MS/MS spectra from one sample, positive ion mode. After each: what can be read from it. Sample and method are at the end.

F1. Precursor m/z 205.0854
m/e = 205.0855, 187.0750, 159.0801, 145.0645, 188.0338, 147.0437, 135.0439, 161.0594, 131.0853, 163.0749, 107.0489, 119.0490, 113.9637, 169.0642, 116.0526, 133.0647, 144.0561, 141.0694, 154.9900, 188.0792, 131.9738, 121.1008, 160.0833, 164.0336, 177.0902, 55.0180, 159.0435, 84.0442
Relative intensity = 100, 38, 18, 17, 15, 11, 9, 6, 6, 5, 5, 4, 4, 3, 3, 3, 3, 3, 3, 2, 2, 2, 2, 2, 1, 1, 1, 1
ann = C12H13O3+ (precursor), C12H11O2+, C11H11O+, C10H9O+, -, C9H7O2+, C8H7O2+, C10H9O2+, C10H11+, C10H11O2+, C7H7O+, C8H7O+, -, C12H9O+, -, C9H9O+, -, C11H9+, -, -, -, C9H13+, -, -, -, -, -, -
Assignment: Likely formula C12H12O3 ([M+H]+, ion C12H13O3+). Retention time: 9.3 min.

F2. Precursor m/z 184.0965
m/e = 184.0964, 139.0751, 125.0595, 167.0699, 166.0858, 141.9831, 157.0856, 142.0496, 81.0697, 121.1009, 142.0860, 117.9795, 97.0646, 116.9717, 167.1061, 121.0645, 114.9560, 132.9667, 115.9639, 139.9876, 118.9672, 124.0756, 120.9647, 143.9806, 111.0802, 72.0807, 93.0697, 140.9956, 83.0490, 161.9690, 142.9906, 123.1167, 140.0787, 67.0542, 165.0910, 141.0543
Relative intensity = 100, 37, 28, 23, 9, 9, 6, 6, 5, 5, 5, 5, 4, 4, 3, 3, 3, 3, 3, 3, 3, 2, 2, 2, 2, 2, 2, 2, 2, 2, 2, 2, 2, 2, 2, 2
ann = C9H14NO3+ (precursor), C8H11O2+, C7H9O2+, C9H11O3+, C9H12NO2+, -, C8H13O3+, C6H8NO3+, C6H9+, -, C7H12NO2+, -, C6H9O+, -, -, C8H9O+, -, -, -, -, -, C7H10NO+, -, -, C7H11O+, C4H10N+, C7H9+, -, C5H7O+, -, -, -, -, C5H7+, -, C7H9O3+
Assignment: Composition C9H14NO3+; not identified further. Retention time: 9.1 min.
Candidates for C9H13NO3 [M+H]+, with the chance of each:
- 3-Aipta, CC(=O)C1=C(O)C(C(C)C)NC1=O, p=10%
- not listed, p=90%

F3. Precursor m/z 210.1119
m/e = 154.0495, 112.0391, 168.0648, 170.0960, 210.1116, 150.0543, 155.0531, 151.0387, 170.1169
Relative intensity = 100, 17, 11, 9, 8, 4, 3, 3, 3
ann = C7H8NO3+, C5H6NO2+, C8H10NO3+, -, C11H16NO3+ (precursor), C8H8NO2+, -, -, -
Assignment: Likely formula C11H15NO3 ([M+H]+, ion C11H16NO3+). Retention time: 9.1 min.

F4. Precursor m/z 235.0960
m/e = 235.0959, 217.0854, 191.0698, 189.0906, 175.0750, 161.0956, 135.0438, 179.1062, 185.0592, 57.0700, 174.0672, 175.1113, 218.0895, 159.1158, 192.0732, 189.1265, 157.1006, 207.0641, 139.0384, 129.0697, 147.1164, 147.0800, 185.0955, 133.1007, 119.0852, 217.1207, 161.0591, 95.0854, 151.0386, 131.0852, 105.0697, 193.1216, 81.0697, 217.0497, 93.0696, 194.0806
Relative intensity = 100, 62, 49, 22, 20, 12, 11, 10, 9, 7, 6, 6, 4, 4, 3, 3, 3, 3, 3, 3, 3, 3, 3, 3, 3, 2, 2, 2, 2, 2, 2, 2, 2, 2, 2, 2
ann = C13H15O4+ (precursor), C13H13O3+, C11H11O3+, C12H13O2+, C11H11O2+, C11H13O+, C8H7O2+, C11H15O2+, C12H9O2+, C4H9+, C11H10O2+•, -, -, -, -, -, C12H13+, C11H11O4+, C7H7O3+, C10H9+, C11H15+, C10H11O+, -, C10H13+, C9H11+, -, -, -, -, -, -, -, -, -, -, -
Assignment: Likely formula C13H14O4 ([M+H]+, ion C13H15O4+). Retention time: 9.1 min.

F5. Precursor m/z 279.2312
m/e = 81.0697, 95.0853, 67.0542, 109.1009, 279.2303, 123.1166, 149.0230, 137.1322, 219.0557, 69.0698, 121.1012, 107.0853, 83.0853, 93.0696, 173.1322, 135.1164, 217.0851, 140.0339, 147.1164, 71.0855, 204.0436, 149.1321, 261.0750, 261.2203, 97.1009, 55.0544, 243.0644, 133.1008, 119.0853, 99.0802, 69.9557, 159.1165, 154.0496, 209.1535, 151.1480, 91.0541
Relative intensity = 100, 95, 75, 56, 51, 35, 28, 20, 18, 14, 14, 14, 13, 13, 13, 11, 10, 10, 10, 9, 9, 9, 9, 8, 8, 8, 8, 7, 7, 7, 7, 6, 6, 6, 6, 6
ann = C6H9+, C7H11+, C5H7+, C8H13+, C18H31O2+ (precursor), C9H15+, -, C10H17+, -, C5H9+, C9H13+, C8H11+, C6H11+, C7H9+, -, C10H15+, -, -, C11H15+, C5H11+, -, C11H17+, -, C18H29O+, C7H13+, C4H7+, -, C10H13+, C9H11+, C6H11O+, -, -, -, C13H21O2+, C11H19+, C7H7+
Assignment: Composition C18H31O2+; not identified further. Retention time: 9.1 min.

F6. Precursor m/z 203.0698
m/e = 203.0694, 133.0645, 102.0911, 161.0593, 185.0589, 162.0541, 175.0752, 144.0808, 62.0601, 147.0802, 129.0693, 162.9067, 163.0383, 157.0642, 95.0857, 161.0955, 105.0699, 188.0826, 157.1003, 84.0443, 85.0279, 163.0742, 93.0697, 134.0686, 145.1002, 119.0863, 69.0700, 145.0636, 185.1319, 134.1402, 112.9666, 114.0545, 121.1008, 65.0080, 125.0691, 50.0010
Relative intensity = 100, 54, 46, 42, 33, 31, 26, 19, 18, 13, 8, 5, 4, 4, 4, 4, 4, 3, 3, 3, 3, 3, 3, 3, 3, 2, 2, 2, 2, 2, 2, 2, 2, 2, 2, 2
ann = C12H11O3+ (precursor), C9H9O+, -, C10H9O2+, C12H9O2+, -, C11H11O2+, -, -, C10H11O+, C10H9+, -, C9H7O3+, C11H9O+, -, -, C8H9+, -, -, -, C4H5O2+, -, -, -, -, -, -, C10H9O+, -, -, -, -, -, -, -, -
Assignment: Composition C12H11O3+; not identified further. Retention time: 9.4 min.

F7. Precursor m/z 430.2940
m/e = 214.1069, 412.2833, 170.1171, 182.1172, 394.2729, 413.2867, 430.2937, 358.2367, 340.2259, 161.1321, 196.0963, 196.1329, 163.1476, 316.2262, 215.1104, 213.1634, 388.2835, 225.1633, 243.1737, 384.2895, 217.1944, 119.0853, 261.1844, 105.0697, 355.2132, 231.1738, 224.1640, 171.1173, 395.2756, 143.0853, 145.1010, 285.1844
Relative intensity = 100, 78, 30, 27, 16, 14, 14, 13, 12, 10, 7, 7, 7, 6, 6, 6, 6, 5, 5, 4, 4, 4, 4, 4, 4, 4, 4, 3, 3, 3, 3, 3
ann = C10H16NO4+, C26H38NO3+, C9H16NO2+, C10H16NO2+, C26H36NO2+, -, C26H40NO4+ (precursor), C22H32NO3+, C22H30NO2+, C12H17+, C10H14NO3+, C11H18NO2+, C12H19+, C20H30NO2+, -, C16H21+, C24H38NO3+, C17H21+, C17H23O+, C25H38NO2+, C16H25+, C9H11+, C17H25O2+, C8H9+, -, C16H23O+, C13H22NO2+, C13H15+, -, C11H11+, C11H13+, C19H25O2+
Assignment: [M+H]+ of C26H39NO4; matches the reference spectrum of CCC(C)c1c(O)c(C(=O)C2C3C(C)CC(C)CC3C=CC2C2(C)OC2C)c(O)n1C. Isomers are not excluded. Retention time: 9.3 min.

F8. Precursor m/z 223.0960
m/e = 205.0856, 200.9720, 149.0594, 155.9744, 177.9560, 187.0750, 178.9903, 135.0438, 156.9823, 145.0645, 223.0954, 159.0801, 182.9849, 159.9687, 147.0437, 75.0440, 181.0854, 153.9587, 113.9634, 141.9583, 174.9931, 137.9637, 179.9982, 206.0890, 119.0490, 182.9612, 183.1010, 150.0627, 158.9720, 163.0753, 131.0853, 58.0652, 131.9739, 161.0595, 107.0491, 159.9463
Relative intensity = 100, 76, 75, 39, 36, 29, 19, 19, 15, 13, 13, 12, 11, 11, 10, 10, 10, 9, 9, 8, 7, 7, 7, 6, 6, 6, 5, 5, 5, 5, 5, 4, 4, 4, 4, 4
ann = C12H13O3+, -, C9H9O2+, -, -, C12H11O2+, -, C8H7O2+, -, C10H9O+, C12H15O4+ (precursor), C11H11O+, -, -, C9H7O2+, C3H7O2+, C10H13O3+, -, -, -, -, -, -, -, C8H7O+, -, -, -, -, C10H11O2+, C10H11+, -, -, C10H9O2+, C7H7O+, -
Assignment: Likely formula C12H14O4 ([M+H]+, ion C12H15O4+). Retention time: 9.2 min.

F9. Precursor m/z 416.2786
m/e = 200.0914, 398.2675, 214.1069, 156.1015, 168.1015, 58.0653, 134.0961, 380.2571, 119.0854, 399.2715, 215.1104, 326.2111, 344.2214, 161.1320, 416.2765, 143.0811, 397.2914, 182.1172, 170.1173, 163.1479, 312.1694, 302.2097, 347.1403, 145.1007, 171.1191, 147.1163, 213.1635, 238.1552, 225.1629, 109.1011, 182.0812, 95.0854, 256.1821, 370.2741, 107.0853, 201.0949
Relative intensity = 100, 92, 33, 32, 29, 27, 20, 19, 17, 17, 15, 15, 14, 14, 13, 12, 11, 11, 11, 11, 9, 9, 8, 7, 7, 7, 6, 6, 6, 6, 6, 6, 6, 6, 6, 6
ann = C9H14NO4+, C25H36NO3+, C10H16NO4+, C8H14NO2+, C9H14NO2+, -, -, C25H34NO2+, C9H11+, -, -, C21H28NO2+, C21H30NO3+, C12H17+, C25H38NO4+ (precursor), -, -, C10H16NO2+, C9H16NO2+, C12H19+, -, -, -, C11H13+, -, C11H15+, C16H21+, -, C17H21+, C8H13+, C9H12NO3+, C7H11+, -, C24H36NO2+, C8H11+, -
Assignment: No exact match. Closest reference: a known compound, CCC(C)c1c(O)c(C(=O)C2C3C(C)CC(C)CC3C=CC2C2(C)OC2C)c(O)n1C ([M+H]+ 430.2952), shifted by -14.0157 (-CH2). 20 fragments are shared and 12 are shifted. Ion C25H38NO4+, neutral C25H37NO4. The link is tentative. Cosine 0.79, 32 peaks. Retention time: 9.4 min.

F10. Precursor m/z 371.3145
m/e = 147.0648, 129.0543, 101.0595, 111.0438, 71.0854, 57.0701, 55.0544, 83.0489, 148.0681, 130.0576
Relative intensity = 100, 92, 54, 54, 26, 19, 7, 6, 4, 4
ann = C6H11O4+, C6H9O3+, C5H9O2+, C6H7O2+, C5H11+, C4H9+, C4H7+, C5H7O+, -, -
Assignment: Putatively Di(2-ethylhexyl) adipate (C22H42O4, [M+H]+): CCCCC(CC)COC(=O)CCCCC(=O)OCC(CC)CCCC. (Lipids and lipid-like molecules > Fatty Acyls). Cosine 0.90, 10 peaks. Retention time: 9.2 min.

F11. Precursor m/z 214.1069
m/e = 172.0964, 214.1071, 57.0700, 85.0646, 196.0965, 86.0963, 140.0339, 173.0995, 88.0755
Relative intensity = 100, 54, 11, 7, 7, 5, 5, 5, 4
ann = C8H14NO3+, C10H16NO4+ (precursor), C4H9+, C5H9O+, C10H14NO3+, C5H12N+, C6H6NO3+, -, C4H10NO+
Assignment: Composition C10H16NO4+; not identified further. Retention time: 9.1 min.

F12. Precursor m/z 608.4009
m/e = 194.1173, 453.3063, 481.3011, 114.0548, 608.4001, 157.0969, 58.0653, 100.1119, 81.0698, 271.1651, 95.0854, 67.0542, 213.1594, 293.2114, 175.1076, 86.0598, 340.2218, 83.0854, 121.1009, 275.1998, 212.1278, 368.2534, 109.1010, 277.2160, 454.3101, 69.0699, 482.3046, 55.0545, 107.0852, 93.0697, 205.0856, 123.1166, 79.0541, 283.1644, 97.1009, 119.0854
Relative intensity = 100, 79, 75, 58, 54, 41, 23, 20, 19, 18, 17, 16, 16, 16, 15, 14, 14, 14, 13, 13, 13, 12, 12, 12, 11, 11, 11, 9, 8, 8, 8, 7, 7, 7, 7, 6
ann = C11H16NO2+, C23H41N4O5+, C24H41N4O6+, C5H8NO2+, C31H54N5O7+ (precursor), C7H13N2O2+, C3H8N+, C6H14N+, C6H9+, C13H23N2O4+, C7H11+, C5H7+, C11H21N2O2+, C18H29O3+, C7H15N2O3+, C4H8NO+, C17H30N3O4+, C6H11+, C9H13+, C18H27O2+, C11H18NO3+, C19H34N3O4+, C8H13+, C18H29O2+, -, C5H9+, -, C4H7+, C8H11+, C7H9+, C12H13O3+, C9H15+, C6H7+, C14H23N2O4+, C7H13+, C9H11+
Assignment: Likely formula C31H53N5O7 ([M+H]+, ion C31H54N5O7+). Likely class: Peptidomimetics. Retention time: 9.1 min.
Candidates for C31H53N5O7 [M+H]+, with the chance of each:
- CCC(C)C1NC(=O)C2CCCN2C(=O)C(C(C)CC)OC(=O)CCNC(=O)C(C)N(C)C(=O)C(C(C)CC)N(C)C1=O, p=7%
- CCC(C)C1N=C(O)C2CCCN2C(=O)C(CC(C)C)OC(=O)CCN=C(O)C(C)N(C)C(=O)C(C(C)CC)N(C)C1=O, p=6%
- not listed, p=87%

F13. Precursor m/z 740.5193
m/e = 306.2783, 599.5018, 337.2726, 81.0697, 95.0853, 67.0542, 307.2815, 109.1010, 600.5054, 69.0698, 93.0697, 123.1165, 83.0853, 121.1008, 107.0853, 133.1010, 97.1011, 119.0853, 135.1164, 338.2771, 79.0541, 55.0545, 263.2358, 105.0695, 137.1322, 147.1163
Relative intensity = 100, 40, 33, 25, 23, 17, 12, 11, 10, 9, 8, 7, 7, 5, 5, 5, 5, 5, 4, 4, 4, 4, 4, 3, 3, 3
ann = C20H36NO+, C39H67O4+, C21H37O3+, C6H9+, C7H11+, C5H7+, -, C8H13+, -, C5H9+, C7H9+, C9H15+, C6H11+, C9H13+, C8H11+, C10H13+, C7H13+, C9H11+, C10H15+, -, C6H7+, C4H7+, -, -, -, -
Assignment: phosphatidylethanolamine; PE 36:4; C41H74NO8P; [M+H]+. Only the total of carbons and double bonds is known. Retention time: 9.1 min.

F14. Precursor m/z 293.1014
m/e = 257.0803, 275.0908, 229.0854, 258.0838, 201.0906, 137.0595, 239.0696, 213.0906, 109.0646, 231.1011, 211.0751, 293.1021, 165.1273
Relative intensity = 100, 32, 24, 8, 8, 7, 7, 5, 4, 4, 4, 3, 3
ann = C15H13O4+, C15H15O5+, C14H13O3+, -, C13H13O2+, -, C15H11O3+, C14H13O2+, -, C14H15O3+, C14H11O2+, C15H17O6+ (precursor), -
Assignment: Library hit: Altenuene; C15H16O6; [M+H]+; C1C(O)C(O)C=C2c3cc(OC)cc(O)c3C(=O)OC12C. Regioisomers cannot be ruled out by MS2. (Organoheterocyclic compounds / Benzopyrans). Retention time: 9.2 min.

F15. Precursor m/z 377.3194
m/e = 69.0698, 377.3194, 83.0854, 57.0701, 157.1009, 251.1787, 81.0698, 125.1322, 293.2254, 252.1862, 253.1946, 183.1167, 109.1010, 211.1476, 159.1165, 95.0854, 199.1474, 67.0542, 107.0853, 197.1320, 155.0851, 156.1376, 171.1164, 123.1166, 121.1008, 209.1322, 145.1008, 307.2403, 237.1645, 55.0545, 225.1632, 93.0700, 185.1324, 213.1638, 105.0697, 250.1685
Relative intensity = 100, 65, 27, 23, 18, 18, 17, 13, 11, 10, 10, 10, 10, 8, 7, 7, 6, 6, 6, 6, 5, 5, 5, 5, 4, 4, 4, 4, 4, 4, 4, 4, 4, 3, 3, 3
ann = C5H9+, C28H41+ (precursor), C6H11+, C4H9+, C12H13+, C19H23+, C6H9+, C9H17+, C22H29+, C19H24+•, C19H25+, C14H15+, C8H13+, C16H19+, C12H15+, C7H11+, C15H19+, C5H7+, C8H11+, C15H17+, C12H11+, -, C13H15+, C9H15+, C9H13+, C16H17+, -, -, -, -, -, -, -, -, -, -
Assignment: Composition C28H41+; not identified further. Likely class: Steroids and steroid derivatives. Retention time: 9.1 min.

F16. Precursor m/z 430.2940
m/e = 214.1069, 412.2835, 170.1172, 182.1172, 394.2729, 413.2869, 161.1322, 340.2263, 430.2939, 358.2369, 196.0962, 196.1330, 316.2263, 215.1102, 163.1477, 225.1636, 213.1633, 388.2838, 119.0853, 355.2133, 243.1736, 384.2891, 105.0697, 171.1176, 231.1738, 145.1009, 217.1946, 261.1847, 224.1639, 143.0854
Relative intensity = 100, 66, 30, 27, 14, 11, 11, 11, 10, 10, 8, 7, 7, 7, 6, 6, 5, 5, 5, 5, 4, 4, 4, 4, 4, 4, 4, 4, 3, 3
ann = C10H16NO4+, C26H38NO3+, C9H16NO2+, C10H16NO2+, C26H36NO2+, -, C12H17+, C22H30NO2+, C26H40NO4+ (precursor), C22H32NO3+, C10H14NO3+, C11H18NO2+, C20H30NO2+, -, C12H19+, C17H21+, C16H21+, C24H38NO3+, C9H11+, -, C17H23O+, C25H38NO2+, C8H9+, -, C16H23O+, C11H13+, C16H25+, C17H25O2+, C13H22NO2+, C11H11+
Assignment: C26H39NO4, [M+H]+, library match (level 2). SMILES n1(C)c(O)c(C(=O)C2C3C(C)CC(C)CC3C=CC2C2(C)OC2C)c(O)c1C(C)CC. Retention time: 9.1 min.

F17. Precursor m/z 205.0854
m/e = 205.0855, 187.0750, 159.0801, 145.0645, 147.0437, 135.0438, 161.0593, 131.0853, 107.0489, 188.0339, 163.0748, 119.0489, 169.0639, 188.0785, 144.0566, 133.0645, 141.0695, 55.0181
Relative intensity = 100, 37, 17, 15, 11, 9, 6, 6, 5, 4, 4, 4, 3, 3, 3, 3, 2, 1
ann = C12H13O3+ (precursor), C12H11O2+, C11H11O+, C10H9O+, C9H7O2+, C8H7O2+, C10H9O2+, C10H11+, C7H7O+, -, C10H11O2+, C8H7O+, C12H9O+, -, -, C9H9O+, C11H9+, C3H3O+
Assignment: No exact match. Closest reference: 8-hydroxy-3-(4-oxopentyl)-3,4-dihydroisochromen-1-one, CC(=O)CCCC1Cc2cccc(O)c2C(=O)O1 ([M+H-H2O]+ 231.1016), shifted by -26.0157 (-C2H2). 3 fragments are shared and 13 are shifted. That gives C12H13O3+. Treat the relationship as a lead only. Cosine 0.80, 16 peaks. Retention time: 9.1 min.

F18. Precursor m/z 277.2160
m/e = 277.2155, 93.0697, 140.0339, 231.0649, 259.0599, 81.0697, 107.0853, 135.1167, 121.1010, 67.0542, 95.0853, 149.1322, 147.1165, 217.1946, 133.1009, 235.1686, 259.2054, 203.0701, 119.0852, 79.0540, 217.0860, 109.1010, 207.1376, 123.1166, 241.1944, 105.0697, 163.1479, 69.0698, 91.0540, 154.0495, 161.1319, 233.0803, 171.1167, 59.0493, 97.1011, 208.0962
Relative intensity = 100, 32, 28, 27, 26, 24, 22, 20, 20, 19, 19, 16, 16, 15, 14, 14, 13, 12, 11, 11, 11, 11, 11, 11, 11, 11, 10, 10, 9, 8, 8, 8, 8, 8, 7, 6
ann = C18H29O2+ (precursor), C7H9+, -, -, -, C6H9+, C8H11+, C10H15+, C9H13+, C5H7+, C7H11+, C11H17+, C11H15+, C16H25+, C10H13+, C15H23O2+, C18H27O+, -, C9H11+, C6H7+, -, C8H13+, C13H19O2+, C9H15+, C18H25+, C8H9+, C12H19+, C5H9+, C7H7+, -, C12H17+, -, -, C3H7O+, C7H13+, -
Assignment: Composition C18H29O2+; not identified further. Likely class: Fatty Acyls. Retention time: 9.2 min.

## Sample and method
Organism: Alternaria
Instrument: Q Exactive
Extract: ethyl acetate
Time: 3 weeks
Method: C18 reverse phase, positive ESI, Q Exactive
Material: fungal culture extract
Title: Chemical and Genetic Fungal Diversity
